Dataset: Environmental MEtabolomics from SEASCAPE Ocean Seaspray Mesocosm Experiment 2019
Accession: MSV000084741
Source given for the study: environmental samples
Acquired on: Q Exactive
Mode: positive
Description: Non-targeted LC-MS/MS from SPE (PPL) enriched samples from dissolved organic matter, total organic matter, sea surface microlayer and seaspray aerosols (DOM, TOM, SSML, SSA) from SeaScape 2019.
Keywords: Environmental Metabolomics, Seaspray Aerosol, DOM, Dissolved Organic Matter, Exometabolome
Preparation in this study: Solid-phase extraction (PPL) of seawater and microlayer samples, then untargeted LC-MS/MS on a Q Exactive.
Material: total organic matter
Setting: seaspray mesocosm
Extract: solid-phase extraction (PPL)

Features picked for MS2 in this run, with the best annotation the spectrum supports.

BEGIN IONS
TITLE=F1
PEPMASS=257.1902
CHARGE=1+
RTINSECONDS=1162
123.081 15 C8H11O+
131.086 10 C10H11+
135.117 35 C10H15+
145.101 10 C11H13+
159.117 10 C12H15+
161.133 40 C12H17+
162.141 14 C12H18+•
171.117 12 C13H15+
173.133 37 C13H17+
187.148 14 C14H19+
201.127 10 C14H17O+
215.180 36 C16H23+
229.195 11 C17H25+
257.190 100 C18H25O+ precursor
END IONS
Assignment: Ion formula C18H25O+; adduct and structure open.

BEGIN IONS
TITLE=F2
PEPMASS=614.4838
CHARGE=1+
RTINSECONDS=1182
57.070 10 C4H9+
59.049 100 C3H7O+
89.060 5 C4H9O2+
113.060 4 C6H9O2+
115.076 5 C6H11O2+
115.112 18 C7H15O+
117.091 22 C6H13O2+
133.086 4
173.154 21 C10H21O2+
330.913 3
331.915 5
402.726 3
430.757 3
569.715 3
END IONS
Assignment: Ion C31H68NO10+, likely [M+NH4]+ of C31H64O10; structure open.
Ranked candidates for C31H64O10 [M+NH4]+: CCCCOCC(C)OCC(C)OCC(C)OCC(C)OCC(C)OCC(C)OCC(C)OCC(C)OCC(C)O 46% | CCCCOC(C)COC(C)COC(C)COC(C)COC(C)COC(C)COC(C)COC(C)COC(C)CO 9% | other 45%

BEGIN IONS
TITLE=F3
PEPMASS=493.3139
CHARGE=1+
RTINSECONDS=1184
303.194 12 C17H28NaO3+
335.220 100 C18H32NaO4+
375.215 4
461.288 9 C25H42NaO6+
493.315 79 C26H46NaO7+ precursor
END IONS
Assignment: Ion C26H46NaO7+, likely [M+Na]+ of C26H46O7; structure open.

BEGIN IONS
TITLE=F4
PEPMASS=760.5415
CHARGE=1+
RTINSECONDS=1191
59.049 13 C3H7O+
74.999 10
87.044 5 C4H7O2+
89.060 32 C4H9O2+
104.107 4
117.055 100 C5H9O3+
133.086 16 C6H13O3+
161.081 5 C7H13O4+
184.073 12 C9H12O4+•
202.912 94
605.289 4
END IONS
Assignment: Ion C37H78NO14+, likely [M+NH4]+ of C37H74O14; structure open. Class: Carboxylic acids and derivatives.
Ranked candidates for C37H74O14 [M+NH4]+: CCCCCCCCCCCCOCCOCCOCCOCCOCCOCCOCCOCCOCCOCCOCCOCC(=O)OC 31% | other 69%

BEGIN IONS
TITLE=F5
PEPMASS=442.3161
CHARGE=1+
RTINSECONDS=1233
59.049 6 C3H7O+
71.085 8 C5H11+
85.101 5 C6H13+
87.044 8 C4H7O2+
117.055 100 C5H9O3+
121.065 21 C8H9O+
135.080 9 C9H11O+
149.096 10 C10H13O+
165.091 12 C10H13O2+
END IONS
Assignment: Ion formula C24H44NO6+; adduct and structure open. Class: Phenol ethers.

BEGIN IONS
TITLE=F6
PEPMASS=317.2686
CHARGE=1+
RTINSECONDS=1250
57.070 32 C4H9+
59.049 14 C3H7O+
71.085 47 C5H11+
85.101 40 C6H13+
103.039 36 C4H7O3+
117.055 100 C5H9O3+
135.066 13 C5H11O4+
163.112 11 C11H15O+
175.112 13
187.113 12
187.150 12
299.145 12
302.133 21
302.169 14
END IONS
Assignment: Ion C18H37O4+, likely [M+H]+ of C18H36O4; structure open.

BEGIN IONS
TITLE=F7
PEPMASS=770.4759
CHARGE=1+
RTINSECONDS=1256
86.096 24 C5H12N+
109.101 4 C8H13+
125.000 18 C2H6O4P+
184.073 100 C5H15NO4P+
195.003 5
369.298 4
442.356 3
460.371 6
505.697 3
582.606 3
END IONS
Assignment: Lipid: PC 36:10 (C44H68NO8P, [M+H]+). Sum composition; the individual chains are not resolved.

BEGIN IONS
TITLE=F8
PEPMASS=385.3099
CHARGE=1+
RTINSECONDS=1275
69.070 9 C5H9+
81.070 12 C6H9+
95.085 7 C7H11+
97.101 100 C7H13+
107.086 7 C8H11+
133.101 7 C10H13+
135.117 8 C10H15+
159.117 7 C12H15+
175.112 8 C12H15O+
253.195 10 C19H25+
271.206 12 C19H27O+
349.289 8 C26H37+
367.299 30 C26H39O+
385.311 100 C26H41O2+ precursor
END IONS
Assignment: Ion formula C26H41O2+; adduct and structure open.

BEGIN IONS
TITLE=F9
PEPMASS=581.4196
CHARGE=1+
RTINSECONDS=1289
81.070 86 C6H9+
93.070 71 C7H9+
95.085 93 C7H11+
119.085 88 C9H11+
121.101 98 C9H13+
133.101 89 C10H13+
135.117 68 C10H15+
145.101 84 C11H13+
147.117 99 C11H15+
159.117 100 C12H15+
161.133 98 C12H17+
173.132 85 C13H17+
187.148 77 C14H19+
213.164 69 C16H21+
END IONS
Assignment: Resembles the [M+H-H2O]+ spectrum of Alisol F 24-acetate (CC(=O)OC(C1CC(C)C2=C3CC(O)C4C5(C)CCC(=O)C(C)(C)C5CCC4(C)C3(C)CC2O1)C(C)(C)O, m/z 513.3575); the precursor differs by +C5H8. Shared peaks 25, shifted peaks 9. Ion formula C37H57O5+. Treat the relationship as a lead only.

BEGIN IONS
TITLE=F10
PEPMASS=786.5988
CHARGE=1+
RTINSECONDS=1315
86.096 18 C5H12N+
125.000 11 C2H6O4P+
184.073 100 C5H15NO4P+
END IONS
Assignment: [M+H]+ of PC 36:2, C44H84NO8P (rule-based lipid annotation). Sum composition; the individual chains are not resolved.

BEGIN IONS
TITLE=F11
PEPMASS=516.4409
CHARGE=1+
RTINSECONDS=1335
67.054 36 C5H7+
81.070 50 C6H9+
95.085 52 C7H11+
109.101 39 C8H13+
117.070 18 C9H9+
123.117 24 C9H15+
131.085 20 C10H11+
133.101 15 C10H13+
145.101 16 C11H13+
159.117 16 C12H15+
238.216 56 C15H28NO+
243.211 21 C18H27+
260.237 100 C18H30N+
278.247 23 C18H32NO+
END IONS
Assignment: Ion formula C33H58NO3+; adduct and structure open.

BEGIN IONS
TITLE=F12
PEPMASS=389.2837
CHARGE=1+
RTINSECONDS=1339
81.070 7 C6H9+
83.085 7 C6H11+
123.117 12 C9H15+
155.086 6 C12H11+
181.101 7 C14H13+
195.117 9 C15H15+
223.112 9 C16H15O+
239.143 16 C17H19O+
263.143 8 C19H19O+
265.160 9
301.197 6
374.259 13 C27H34O+•
384.006 7
389.285 100 C28H37O+ precursor
END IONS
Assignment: Best ion formula, uncertain: C28H37O+. Another ion of the same compound would help confirm this.

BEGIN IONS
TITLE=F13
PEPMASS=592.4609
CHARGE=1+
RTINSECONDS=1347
81.070 4 C6H9+
95.086 6 C7H11+
97.101 3
105.995 3
109.101 7 C8H13+
124.006 30 C2H6NO3S+
252.268 9 C17H34N+
334.241 100 C17H36NO3S+
352.253 12
END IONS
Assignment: Ion C32H66NO6S+, likely [M+H]+ of C32H65NO6S; structure open.
Ranked candidates for C32H65NO6S [M+H]+: CC(C)CCCCCCCCCCCC(O)C(CS(=O)(=O)O)NC(=O)C(O)CCCCCCCCCCC(C)C 23% | CCCCCCCCCCCCCCC(O)C(CS(=O)(=O)O)NC(=O)C(O)CCCCCCCCCCCCC 3% | other 74%

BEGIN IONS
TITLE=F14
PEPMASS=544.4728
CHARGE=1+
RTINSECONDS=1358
81.070 45 C6H9+
95.085 53 C7H11+
105.070 36 C8H9+
109.101 28 C8H13+
131.086 27 C10H11+
133.101 28 C10H13+
145.101 48 C11H13+
159.117 33 C12H15+
175.148 25 C13H19+
231.211 28 C17H27+
252.232 100 C16H30NO+
257.227 99 C19H29+
274.253 48 C19H32N+
526.462 28 C35H60NO2+
END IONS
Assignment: Ion formula C35H62NO3+; adduct and structure open.

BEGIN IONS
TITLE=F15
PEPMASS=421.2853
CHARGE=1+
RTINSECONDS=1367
251.082 100 C15H11N2O2+
308.152 20 C19H20N2O2+•
309.160 21 C19H21N2O2+
321.159 9 C20H21N2O2+
322.163 21
350.199 36 C22H26N2O2+•
421.284 8 C27H37N2O2+ precursor
END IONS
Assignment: Ion C27H37N2O2+, likely [M+H]+ of C27H36N2O2; structure open.
Ranked candidates for C27H36N2O2 [M+H]+: 1-(2-ethylhexylamino)-4-(pentylamino)anthracene-9,10-dione, CCCCCNc1ccc(NCC(CC)CCCC)c2c1C(=O)c1ccccc1C2=O 10% | CCCCCCCCNc1ccc(NCCCCC)c2c1C(=O)c1ccccc1C2=O (in silico) 9% | CCCCC(CC)CNc1ccc(NCCC(C)C)c2c1C(=O)c1ccccc1C2=O 9% | other 72%

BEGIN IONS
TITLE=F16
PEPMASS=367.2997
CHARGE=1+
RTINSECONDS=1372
55.054 1 C4H7+
81.070 10 C6H9+
97.101 16 C7H13+
107.049 3 C7H7O+
107.085 1 C8H11+
133.101 1 C10H13+
147.117 1 C11H15+
157.101 2 C12H13+
253.195 2 C19H25+
271.206 3 C19H27O+
284.295 5
285.298 1
349.289 1 C26H37+
367.299 100 C26H39O+ precursor
END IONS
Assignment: Ion formula C26H39O+; adduct and structure open. Class: Steroids and steroid derivatives.

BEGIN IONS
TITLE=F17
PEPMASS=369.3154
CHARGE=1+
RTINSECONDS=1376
55.054 8 C4H7+
69.070 10 C5H9+
97.065 42 C6H9O+
97.101 100 C7H13+
109.065 47 C7H9O+
123.081 4
123.117 3
255.212 4
327.079 3
369.315 13 C26H41O+ precursor
END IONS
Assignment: Ion formula C26H41O+; adduct and structure open.

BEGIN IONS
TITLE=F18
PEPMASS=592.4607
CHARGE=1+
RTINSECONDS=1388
95.086 4
109.101 7 C8H13+
124.006 27 C2H6NO3S+
252.270 6
320.228 6
334.241 100 C17H36NO3S+
352.252 10 C17H38NO4S+
END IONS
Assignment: Ion C32H66NO6S+, likely [M+H]+ of C32H65NO6S; structure open.
Ranked candidates for C32H65NO6S [M+H]+: CC(C)CCCCCCCCCCCC(O)C(CS(=O)(=O)O)NC(=O)C(O)CCCCCCCCCCC(C)C 23% | CCCCCCCCCCCCCCC(O)C(CS(=O)(=O)O)NC(=O)C(O)CCCCCCCCCCCCC 3% | other 74%

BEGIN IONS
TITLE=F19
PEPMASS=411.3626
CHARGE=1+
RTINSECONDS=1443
69.069 9 C5H9+
81.069 9 C6H9+
95.085 10 C7H11+
97.065 95 C6H9O+
97.101 14 C7H13+
109.065 100 C7H9O+
109.100 9 C8H13+
121.100 8 C9H13+
123.080 16 C8H11O+
149.132 7 C11H17+
177.127 8 C12H17O+
299.237 8 C21H31O+
393.354 6
411.362 18 C29H47O+ precursor
END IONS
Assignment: Ion C29H47O+, likely [M+H]+ of C29H46O; structure open. Class: Steroids and steroid derivatives.
Ranked candidates for C29H46O [M+H]+: Stigmasta-4,22-dien-3-one, CCC(C=CC(C)C1CCC2C3CCC4=CC(=O)CCC4(C)C3CCC12C)C(C)C 21% | C=C(CCC(C)C1CCC2C3CCC4=CC(=O)CCC4(C)C3CCC12C)C(C)CC 3% | other 76%

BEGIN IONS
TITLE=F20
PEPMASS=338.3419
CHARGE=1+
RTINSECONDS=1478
69.070 56 C5H9+
81.070 62 C6H9+
83.085 95 C6H11+
95.085 47 C7H11+
97.101 100 C7H13+
111.117 54 C8H15+
114.091 53 C6H12NO+
121.101 56 C9H13+
125.096 39 C8H13O+
128.107 52 C7H14NO+
135.116 74 C10H15+
149.132 49 C11H17+
163.148 44 C12H19+
338.344 80 C22H44NO+ precursor
END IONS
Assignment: Ion C22H44NO+, likely [M+H]+ of C22H43NO; structure open.
